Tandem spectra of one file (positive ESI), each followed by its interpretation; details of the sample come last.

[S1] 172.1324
55.017 73 C3H3O+
67.054 27 C5H7+
69.069 2 C5H9+
81.069 3 C6H9+ loss of C3H9NO2
91.053 21 C7H7+ loss of C2H11NO2
93.069 17 C7H9+ loss of C2H9NO2
95.085 54 C7H11+ loss of C2H7NO2
109.100 22 C8H13+ loss of CH5NO2
110.096 5 C7H12N+ loss of C2H6O2
119.085 32 C9H11+ loss of 2 H2O + NH3
126.127 3 C8H16N+ loss of CH2O2
136.111 8 C9H14N+ loss of 2 H2O
137.095 81 C9H13O+ loss of H2O + NH3
154.122 100 C9H16NO+ loss of H2O
155.106 4 C9H15O2+ loss of NH3
172.132 21 precursor
Best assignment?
Level 2: gabapentin | C9H17NO2 | [M+H]+ | NCC1(CC(=O)O)CCCCC1 Isomers are not excluded. Elutes at 418 s.

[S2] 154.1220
55.017 34 C3H3O+ loss of C6H13N
55.054 4 C4H7+ loss of C5H9NO
56.964 1
57.033 1
59.940 1
60.044 2 C2H6NO+ loss of C7H10
67.054 21 C5H7+ loss of C4H9NO
69.069 3 C5H9+ loss of C4H7NO
71.951 1
72.044 3 C3H6NO+ loss of C6H10
79.054 1
80.049 2 C5H6N+ loss of C4H10O
81.069 3 C6H9+ loss of C3H7NO
83.085 1 C6H11+ loss of C3H5NO
91.054 11 C7H7+ loss of C2H9NO
93.069 9 C7H9+ loss of C2H7NO
94.064 1
95.048 1
95.085 33 C7H11+ loss of C2H5NO
108.080 1
109.100 8 C8H13+ loss of CH3NO
110.096 4 C7H12N+ loss of C2H4O
112.111 2 C7H14N+ loss of C2H2O
119.085 9 C9H11+ loss of H2O + NH3
126.127 2 C8H16N+ loss of CO
136.111 8 C9H14N+ loss of H2O
137.095 15 C9H13O+ loss of NH3
154.122 100 precursor
Identity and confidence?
The ion is C9H16NO+. Likely class: Carboxylic acids and derivatives. Elutes at 418 s.

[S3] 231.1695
55.054 11 C4H7+
56.964 3
72.080 100 C4H10N+
84.959 14
86.096 5 C5H12N+
102.970 2
132.101 3
Best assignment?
Ion C11H23N2O3+, likely [M+H]+ of C11H22N2O3; structure open. Elutes at 424 s.
Ranked candidates for C11H22N2O3 [M+H]+: Valylleucine, CC(C)CC(NC(=O)C(N)C(C)C)C(=O)O (6%); ValylIsoleucine, CCC(C)C(NC(=O)C(N)C(C)C)C(=O)O (4%); other (90%)

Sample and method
Species: Homo sapiens
MS platform: Orbitrap Fusion Lumos
Extract: cold ethanol protein precipitation
Material: plasma (NIST SRM 1950)
Method: C18 HSS T3, positive mode
Data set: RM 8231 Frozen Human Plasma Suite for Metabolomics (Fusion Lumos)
